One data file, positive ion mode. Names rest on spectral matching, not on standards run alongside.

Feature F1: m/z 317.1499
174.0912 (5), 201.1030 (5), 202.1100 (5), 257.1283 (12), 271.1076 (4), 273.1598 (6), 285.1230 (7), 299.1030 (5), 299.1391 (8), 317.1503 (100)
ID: The ion is C17H21N2O4+. RT = 4.4 min.
Peaks: 317.1503 = precursor; 299.1391 = C17H19N2O3+; 285.1230 = C16H17N2O3+; 273.1598 = C16H21N2O2+; 271.1076 = C15H15N2O3+; 257.1283 = C15H17N2O2+; 202.1100 = C12H14N2O+•; 201.1030 = C12H13N2O+; 174.0912 = C11H12NO+

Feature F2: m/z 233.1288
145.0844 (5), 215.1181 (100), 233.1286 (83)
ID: C13H17N2O2+; most likely C13H16N2O2 as [M+H]+. No structure assigned. RT = 4.2 min.
Peaks: 233.1286 = precursor; 215.1181 = C13H15N2O+

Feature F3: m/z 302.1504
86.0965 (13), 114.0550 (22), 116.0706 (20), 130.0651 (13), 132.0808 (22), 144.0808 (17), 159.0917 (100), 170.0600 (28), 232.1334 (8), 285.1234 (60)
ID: Formula C16H19N3O3, ion [M+H]+. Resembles trp-pro (NC(Cc1c[nH]c2ccccc12)C(=O)N1CCCC1C(=O)O) but not peak for peak; possibly an isomer. (Carboxylic acids and derivatives). RT = 4.1 min.
Peaks: 285.1234 = C16H17N2O3+; 170.0600 = C11H8NO+; 159.0917 = C10H11N2+; 144.0808 = C10H10N+; 132.0808 = C9H10N+

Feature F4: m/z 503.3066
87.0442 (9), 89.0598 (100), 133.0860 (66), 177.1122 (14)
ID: Level 2: undecaethylene glycol | C22H46O12 | [M+H]+ | OCCOCCOCCOCCOCCOCCOCCOCCOCCOCCOCCO Regioisomers cannot be ruled out by MS2. Class: Organic oxygen compounds / Organooxygen compounds. RT = 4.3 min.
Peaks: 177.1122 = C8H17O4+ (piece *CCOCCOCCOCCO); 133.0860 = C6H13O3+ (piece *CCOCCOCCO); 89.0598 = C4H9O2+ (piece *CCOCCO); 87.0442 = C4H7O2+

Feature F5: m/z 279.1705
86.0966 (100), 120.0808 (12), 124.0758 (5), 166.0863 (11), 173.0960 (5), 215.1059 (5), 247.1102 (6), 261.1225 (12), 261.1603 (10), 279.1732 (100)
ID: Not annotated. RT = 4.3 min

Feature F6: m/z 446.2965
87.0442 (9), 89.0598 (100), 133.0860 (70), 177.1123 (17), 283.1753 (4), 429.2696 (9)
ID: C19H44NO10+; most likely C19H40O10 as [M+NH4]+. No structure assigned. Likely class: Organooxygen compounds. RT = 4.3 min.
Peaks: 429.2696 = C19H41O10+; 283.1753 = C12H27O7+; 177.1123 = C8H17O4+; 133.0860 = C6H13O3+; 89.0598 = C4H9O2+; 87.0442 = C4H7O2+
Structure candidates for C19H40O10 [M+NH4]+, most likely first: CC(O)COCCOCCOCCOCCOCCOCCOCCOCCO 0.27; CC(CO)OCCOCCOCCOCCOCCOCCOCCOCCO (in silico) 0.09; nonaethylene glycol monomethyl ether, COCCOCCOCCOCCOCCOCCOCCOCCOCCO 0.07; OCCCOCCOCCOCCOCCOCCOCCOCCOCCO (in silico) 0.04; not listed 0.53

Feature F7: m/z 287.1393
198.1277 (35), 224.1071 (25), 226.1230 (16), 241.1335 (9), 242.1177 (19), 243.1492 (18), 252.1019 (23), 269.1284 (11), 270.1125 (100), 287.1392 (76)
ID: C16H19N2O3+; most likely C16H18N2O3 as [M+H]+. No structure assigned. RT = 4.4 min.
Peaks: 287.1392 = precursor; 270.1125 = C16H16NO3+; 269.1284 = C16H17N2O2+; 252.1019 = C16H14NO2+; 243.1492 = C15H19N2O+; 242.1177 = C15H16NO2+; 241.1335 = C15H17N2O+; 226.1230 = C15H16NO+; 224.1071 = C15H14NO+; 198.1277 = C14H16N+

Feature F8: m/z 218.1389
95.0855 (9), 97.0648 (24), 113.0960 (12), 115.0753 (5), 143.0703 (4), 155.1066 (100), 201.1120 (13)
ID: The ion is C10H20NO4+. RT = 4.4 min.
Peaks: 201.1120 = C10H17O4+; 155.1066 = C9H15O2+; 143.0703 = C7H11O3+; 115.0753 = C6H11O2+; 113.0960 = C7H13O+; 97.0648 = C6H9O+; 95.0855 = C7H11+

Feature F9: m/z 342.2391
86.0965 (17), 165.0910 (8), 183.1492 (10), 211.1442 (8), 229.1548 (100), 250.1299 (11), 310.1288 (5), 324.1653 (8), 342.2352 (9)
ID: Formula C17H31N3O4, ion [M+H]+. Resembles diprotin A (CCC(C)C(N)C(=O)N1CCCC1C(=O)NC(C(=O)O)C(C)CC) but not peak for peak; possibly an isomer. Compound class: Organic acids and derivatives > Carboxylic acids and derivatives. RT = 4.3 min.
Peaks: 342.2352 = precursor; 229.1548 = C11H21N2O3+; 211.1442 = C11H19N2O2+; 183.1492 = C10H19N2O+; 86.0965 = C5H12N+

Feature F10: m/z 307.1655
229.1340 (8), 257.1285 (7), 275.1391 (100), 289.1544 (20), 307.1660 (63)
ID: C16H23N2O4+; most likely C16H22N2O4 as [M+H]+. No structure assigned. RT = 4.3 min.
Peaks: 307.1660 = precursor; 289.1544 = C16H21N2O3+; 275.1391 = C15H19N2O3+; 257.1285 = C15H17N2O2+; 229.1340 = C14H17N2O+

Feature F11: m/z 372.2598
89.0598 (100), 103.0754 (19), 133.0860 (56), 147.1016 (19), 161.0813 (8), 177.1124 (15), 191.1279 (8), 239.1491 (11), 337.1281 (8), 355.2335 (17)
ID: C16H38NO8+; most likely C16H34O8 as [M+NH4]+. No structure assigned. Likely class: Organooxygen compounds. RT = 4.3 min.
Peaks: 355.2335 = C16H35O8+; 239.1491 = C10H23O6+; 191.1279 = C9H19O4+; 177.1124 = C8H17O4+; 161.0813 = C7H13O4+; 147.1016 = C7H15O3+; 133.0860 = C6H13O3+; 103.0754 = C5H11O2+; 89.0598 = C4H9O2+
Structure candidates for C16H34O8 [M+NH4]+, most likely first: COCCOCCOCCOCCOCCOCCOCCOC 0.08; CC(O)COC(C)COCCOCCOCCOCCOCCO (in silico) 0.06; OCCCOCCOCCOCCOCCOCCOCCCO 0.04; not listed 0.82

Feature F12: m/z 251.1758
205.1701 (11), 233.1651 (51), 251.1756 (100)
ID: C14H23N2O2+; most likely C14H22N2O2 as [M+H]+. No structure assigned. RT = 4.2 min.
Peaks: 251.1756 = precursor; 233.1651 = C14H21N2O+; 205.1701 = C13H21N2+

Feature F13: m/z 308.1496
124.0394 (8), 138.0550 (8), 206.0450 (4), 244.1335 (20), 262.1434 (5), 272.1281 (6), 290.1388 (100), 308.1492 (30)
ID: C16H22NO5+; most likely C16H21NO5 as [M+H]+. No structure assigned. RT = 4.1 min.
Peaks: 308.1492 = precursor; 290.1388 = C16H20NO4+; 272.1281 = C16H18NO3+; 262.1434 = C15H20NO3+; 244.1335 = C15H18NO2+; 206.0450 = C10H8NO4+; 138.0550 = C7H8NO2+; 124.0394 = C6H6NO2+

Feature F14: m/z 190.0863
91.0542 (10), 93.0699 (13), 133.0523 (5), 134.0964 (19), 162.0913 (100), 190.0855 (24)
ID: The ion is C11H12NO2+. RT = 4.3 min.
Peaks: 190.0855 = precursor; 162.0913 = C10H12NO+; 134.0964 = C9H12N+; 93.0699 = C7H9+; 91.0542 = C7H7+

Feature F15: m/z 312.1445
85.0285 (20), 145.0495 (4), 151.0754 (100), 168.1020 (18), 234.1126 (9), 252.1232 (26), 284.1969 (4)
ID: The ion is C15H22NO6+. Likely class: Phenols. RT = 4.2 min.
Peaks: 252.1232 = C13H18NO4+; 234.1126 = C13H16NO3+; 168.1020 = C9H14NO2+; 151.0754 = C9H11O2+; 145.0495 = C6H9O4+; 85.0285 = C4H5O2+

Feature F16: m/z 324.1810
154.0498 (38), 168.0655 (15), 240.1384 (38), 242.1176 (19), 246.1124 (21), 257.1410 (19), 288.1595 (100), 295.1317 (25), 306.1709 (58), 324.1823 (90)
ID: C17H26NO5+; most likely C17H25NO5 as [M+H]+. No structure assigned. RT = 4.4 min.
Peaks: 324.1823 = precursor; 306.1709 = C17H24NO4+; 288.1595 = C17H22NO3+; 257.1410 = C16H19NO2+•; 246.1124 = C14H16NO3+; 242.1176 = C15H16NO2+; 240.1384 = C16H18NO+; 168.0655 = C8H10NO3+; 154.0498 = C7H8NO3+

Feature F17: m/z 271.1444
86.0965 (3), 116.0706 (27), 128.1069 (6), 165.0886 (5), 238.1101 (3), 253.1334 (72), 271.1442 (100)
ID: The ion is C16H19N2O2+. RT = 4.5 min.
Peaks: 271.1442 = precursor; 253.1334 = C16H17N2O+; 128.1069 = C7H14NO+; 116.0706 = C5H10NO2+; 86.0965 = C5H12N+

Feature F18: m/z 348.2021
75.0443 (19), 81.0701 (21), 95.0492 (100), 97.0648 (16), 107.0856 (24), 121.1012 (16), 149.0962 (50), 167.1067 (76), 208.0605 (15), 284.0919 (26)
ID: C16H30NO7+; most likely C16H26O7 as [M+NH4]+. No structure assigned. RT = 4.2 min.
Peaks: 167.1067 = C10H15O2+; 149.0962 = C10H13O+; 107.0856 = C8H11+; 97.0648 = C6H9O+; 95.0492 = C6H7O+; 81.0701 = C6H9+; 75.0443 = C3H7O2+

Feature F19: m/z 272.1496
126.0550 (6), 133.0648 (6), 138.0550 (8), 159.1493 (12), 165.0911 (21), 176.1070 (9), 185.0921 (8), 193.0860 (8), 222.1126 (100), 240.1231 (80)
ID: C13H22NO5+; most likely C13H21NO5 as [M+H]+. No structure assigned. RT = 4.2 min.
Peaks: 240.1231 = C12H18NO4+; 222.1126 = C12H16NO3+; 193.0860 = C11H13O3+; 176.1070 = C11H14NO+; 165.0911 = C10H13O2+; 138.0550 = C7H8NO2+; 133.0648 = C9H9O+; 126.0550 = C6H8NO2+

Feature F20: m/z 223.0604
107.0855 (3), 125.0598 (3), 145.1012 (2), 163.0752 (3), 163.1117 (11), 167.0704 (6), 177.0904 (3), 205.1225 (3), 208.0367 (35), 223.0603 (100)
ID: C11H11O5+; most likely C11H10O5 as [M+H]+. No structure assigned. RT = 4.2 min.
Peaks: 223.0603 = precursor; 208.0367 = C10H8O5+•; 167.0704 = C9H11O3+; 125.0598 = C7H9O2+; 107.0855 = C8H11+

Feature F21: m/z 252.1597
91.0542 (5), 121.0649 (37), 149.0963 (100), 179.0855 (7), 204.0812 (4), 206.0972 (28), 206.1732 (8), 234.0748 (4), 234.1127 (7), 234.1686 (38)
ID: The ion is C14H22NO3+. RT = 4.2 min.
Peaks: 149.0963 = C10H13O+; 121.0649 = C8H9O+; 91.0542 = C7H7+

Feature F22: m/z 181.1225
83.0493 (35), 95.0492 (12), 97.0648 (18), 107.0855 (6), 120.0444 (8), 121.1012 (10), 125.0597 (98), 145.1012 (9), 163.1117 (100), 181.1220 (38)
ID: C11H17O2+; most likely C11H16O2 as [M+H]+. No structure assigned. RT = 4.2 min.
Peaks: 181.1220 = precursor; 163.1117 = C11H15O+; 145.1012 = C11H13+; 125.0597 = C7H9O2+; 107.0855 = C8H11+; 97.0648 = C6H9O+; 95.0492 = C6H7O+; 83.0493 = C5H7O+
Structure candidates for C11H16O2 [M+H]+, most likely first: 3-methyl-1-(7-oxabicyclo[2.2.1]heptan-2-yl)but-2-en-1-one, CC(C)=CC(=O)C1CC2CCC1O2 0.10; 2,2-dimethyl-5,6,7,8-tetrahydro-3H-chromen-4-one, CC1(C)CC(=O)C2=C(CCCC2)O1 0.06; CC(C)=CC(=O)CC1CCCC1=O (in silico) 0.03; not listed 0.81

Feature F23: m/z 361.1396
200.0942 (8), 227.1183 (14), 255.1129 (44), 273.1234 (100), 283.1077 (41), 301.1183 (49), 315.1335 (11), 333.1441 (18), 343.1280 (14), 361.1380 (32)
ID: C18H21N2O6+; most likely C18H20N2O6 as [M+H]+. No structure assigned. RT = 4.5 min.
Peaks: 361.1380 = precursor; 343.1280 = C18H19N2O5+; 333.1441 = C17H21N2O5+; 315.1335 = C17H19N2O4+; 301.1183 = C16H17N2O4+; 283.1077 = C16H15N2O3+; 273.1234 = C15H17N2O3+; 255.1129 = C15H15N2O2+; 227.1183 = C14H15N2O+
Structure candidates for C18H20N2O6 [M+H]+, most likely first: CC1=C(CCC(=O)O)C(=Cc2[nH]c(C=O)c(C)c2CCC(=O)O)NC1=O (in silico) 0.09; Cc1c(-c2[nH]c(C=O)c(CCC(=O)O)c2C)[nH]c(C=O)c1CCC(=O)O (in silico) 0.03; Cc1c(C=O)[nH]c(-c2[nH]c(C=O)c(C)c2CCC(=O)O)c1CCC(=O)O (in silico) 0.03; not listed 0.85

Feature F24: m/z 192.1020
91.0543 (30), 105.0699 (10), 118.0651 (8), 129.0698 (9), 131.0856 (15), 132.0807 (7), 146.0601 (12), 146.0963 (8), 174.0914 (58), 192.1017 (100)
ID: The ion is C11H14NO2+. RT = 4.1 min.
Peaks: 192.1017 = precursor; 174.0914 = C11H12NO+; 146.0963 = C10H12N+; 146.0601 = C9H8NO+; 132.0807 = C9H10N+; 131.0856 = C10H11+; 129.0698 = C10H9+; 118.0651 = C8H8N+; 105.0699 = C8H9+; 91.0543 = C7H7+

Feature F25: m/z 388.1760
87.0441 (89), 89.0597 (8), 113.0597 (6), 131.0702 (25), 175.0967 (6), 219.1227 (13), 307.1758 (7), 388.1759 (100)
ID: The ion is C21H26NO6+. RT = 4.3 min.
Peaks: 388.1759 = precursor; 219.1227 = C10H19O5+; 175.0967 = C8H15O4+; 131.0702 = C6H11O3+; 113.0597 = C6H9O2+; 87.0441 = C4H7O2+

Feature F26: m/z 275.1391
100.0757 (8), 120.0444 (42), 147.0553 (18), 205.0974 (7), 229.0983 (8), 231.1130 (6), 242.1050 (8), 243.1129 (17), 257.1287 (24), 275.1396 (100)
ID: The ion is C15H19N2O3+. RT = 4.3 min.
Peaks: 275.1396 = precursor; 257.1287 = C15H17N2O2+; 243.1129 = C14H15N2O2+; 242.1050 = C14H14N2O2+•; 231.1130 = C13H15N2O2+; 205.0974 = C11H13N2O2+; 147.0553 = C8H7N2O+; 120.0444 = C7H6NO+; 100.0757 = C5H10NO+

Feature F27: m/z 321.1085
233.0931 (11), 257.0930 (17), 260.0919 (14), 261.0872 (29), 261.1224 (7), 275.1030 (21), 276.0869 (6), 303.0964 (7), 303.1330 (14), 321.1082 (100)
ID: The ion is C15H17N2O6+. RT = 4.2 min.
Peaks: 321.1082 = precursor; 303.0964 = C15H15N2O5+; 276.0869 = C14H14NO5+; 275.1030 = C14H15N2O4+; 261.0872 = C13H13N2O4+; 260.0919 = C14H14NO4+

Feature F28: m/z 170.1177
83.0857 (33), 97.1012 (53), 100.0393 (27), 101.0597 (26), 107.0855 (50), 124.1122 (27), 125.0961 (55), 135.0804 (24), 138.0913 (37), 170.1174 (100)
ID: The ion is C9H16NO2+. RT = 4.1 min.
Peaks: 170.1174 = precursor; 138.0913 = C8H12NO+; 135.0804 = C9H11O+; 125.0961 = C8H13O+; 124.1122 = C8H14N+; 107.0855 = C8H11+; 101.0597 = C5H9O2+; 100.0393 = C4H6NO2+; 97.1012 = C7H13+; 83.0857 = C6H11+
Structure candidates for C9H17NO3 [M+H-H2O]+, most likely first: 9-amino-9-oxononanoic acid, NC(=O)CCCCCCCC(=O)O 0.10; not listed 0.90

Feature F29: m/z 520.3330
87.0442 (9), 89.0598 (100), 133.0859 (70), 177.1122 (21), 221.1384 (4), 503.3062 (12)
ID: undecaethylene glycol, C22H46O12, [M+NH4]+, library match (level 2). SMILES OCCOCCOCCOCCOCCOCCOCCOCCOCCOCCOCCO. Belongs to Organic oxygen compounds / Organooxygen compounds. RT = 4.3 min.
Peaks: 503.3062 = C22H47O12+; 221.1384 = C10H21O5+ (piece *CCOCCOCCOCCOCCO); 177.1122 = C8H17O4+ (piece *CCOCCOCCOCCO); 133.0859 = C6H13O3+ (piece *CCOCCOCCO); 89.0598 = C4H9O2+ (piece *CCOCCO); 87.0442 = C4H7O2+

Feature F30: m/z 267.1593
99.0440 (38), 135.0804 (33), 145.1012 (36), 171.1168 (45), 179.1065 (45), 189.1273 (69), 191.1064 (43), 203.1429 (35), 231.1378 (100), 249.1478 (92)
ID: No annotation. RT = 4.4 min

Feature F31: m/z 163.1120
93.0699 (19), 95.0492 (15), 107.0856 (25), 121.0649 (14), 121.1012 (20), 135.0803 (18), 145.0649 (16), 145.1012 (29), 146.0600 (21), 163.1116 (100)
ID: The ion is C11H15O+. RT = 4.2 min.
Peaks: 163.1116 = precursor; 145.1012 = C11H13+; 135.0803 = C9H11O+; 121.0649 = C8H9O+; 107.0856 = C8H11+; 95.0492 = C6H7O+; 93.0699 = C7H9+

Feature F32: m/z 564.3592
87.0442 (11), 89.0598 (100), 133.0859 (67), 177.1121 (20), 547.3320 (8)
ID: Level 2: dodecaethylene glycol | C24H50O13 | [M+NH4]+ | OCCOCCOCCOCCOCCOCCOCCOCCOCCOCCOCCOCCO. Compound class: Organic oxygen compounds > Organooxygen compounds. RT = 4.4 min.
Peaks: 547.3320 = C24H51O13+; 177.1121 = C8H17O4+ (piece *CCOCCOCCOCCO); 133.0859 = C6H13O3+ (piece *CCOCCOCCO); 89.0598 = C4H9O2+ (piece *CCOCCO); 87.0442 = C4H7O2+

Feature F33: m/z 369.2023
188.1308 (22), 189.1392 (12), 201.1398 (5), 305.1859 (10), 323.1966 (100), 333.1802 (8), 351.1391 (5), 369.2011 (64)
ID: C18H29N2O6+; most likely C18H28N2O6 as [M+H]+. No structure assigned. RT = 4.4 min.
Peaks: 369.2011 = precursor; 333.1802 = C18H25N2O4+; 323.1966 = C17H27N2O4+; 305.1859 = C17H25N2O3+; 189.1392 = C12H17N2+; 188.1308 = C12H16N2+•

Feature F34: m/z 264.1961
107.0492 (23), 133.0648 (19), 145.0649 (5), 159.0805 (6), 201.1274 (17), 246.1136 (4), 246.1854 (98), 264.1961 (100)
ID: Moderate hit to Desvenlafaxine, CN(C)CC(c1ccc(O)cc1)C1(O)CCCCC1; C16H25NO2 as [M+H]+. The formula is firmer than the structure. Class: Organooxygen compounds. RT = 4.3 min.
Peaks: 264.1961 = precursor; 246.1854 = C16H24NO+; 201.1274 = C14H17O+; 145.0649 = C10H9O+; 133.0648 = C9H9O+

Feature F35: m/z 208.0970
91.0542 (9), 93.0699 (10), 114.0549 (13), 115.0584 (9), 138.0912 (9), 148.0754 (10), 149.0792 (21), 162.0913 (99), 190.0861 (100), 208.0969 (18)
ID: C11H14NO3+; most likely C11H13NO3 as [M+H]+. No structure assigned. RT = 4.4 min.
Peaks: 208.0969 = precursor; 190.0861 = C11H12NO2+; 162.0913 = C10H12NO+; 148.0754 = C9H10NO+; 138.0912 = C8H12NO+; 114.0549 = C5H8NO2+; 93.0699 = C7H9+; 91.0542 = C7H7+

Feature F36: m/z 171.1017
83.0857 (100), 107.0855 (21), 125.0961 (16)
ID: The ion is C9H15O3+. Likely class: Lactones. RT = 4.3 min.
Peaks: 125.0961 = C8H13O+; 107.0855 = C8H11+; 83.0857 = C6H11+

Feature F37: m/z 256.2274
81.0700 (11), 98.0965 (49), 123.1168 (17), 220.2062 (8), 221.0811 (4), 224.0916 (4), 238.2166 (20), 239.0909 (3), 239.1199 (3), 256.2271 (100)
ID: C15H30NO2+; most likely C15H29NO2 as [M+H]+. No structure assigned. RT = 4.4 min.
Peaks: 256.2271 = precursor; 238.2166 = C15H28NO+; 220.2062 = C15H26N+; 123.1168 = C9H15+; 98.0965 = C6H12N+; 81.0700 = C6H9+

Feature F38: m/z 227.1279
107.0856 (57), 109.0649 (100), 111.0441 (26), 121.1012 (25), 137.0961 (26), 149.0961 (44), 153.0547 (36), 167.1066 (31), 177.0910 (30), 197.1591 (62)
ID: C12H19O4+; most likely C12H18O4 as [M+H]+. No structure assigned. RT = 4.3 min.
Peaks: 177.0910 = C11H13O2+; 167.1066 = C10H15O2+; 153.0547 = C8H9O3+; 149.0961 = C10H13O+; 137.0961 = C9H13O+; 111.0441 = C6H7O2+; 109.0649 = C7H9O+; 107.0856 = C8H11+

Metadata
Source given for the study: intertidal stromatolite eubacteria ensemble
MS platform: Q Exactive
Sample metadata: setting: stromatolite barrage pool; method: C18 reverse phase, positive ESI, Q Exactive; material: pool water (dissolved organic matter); site: S10
Title: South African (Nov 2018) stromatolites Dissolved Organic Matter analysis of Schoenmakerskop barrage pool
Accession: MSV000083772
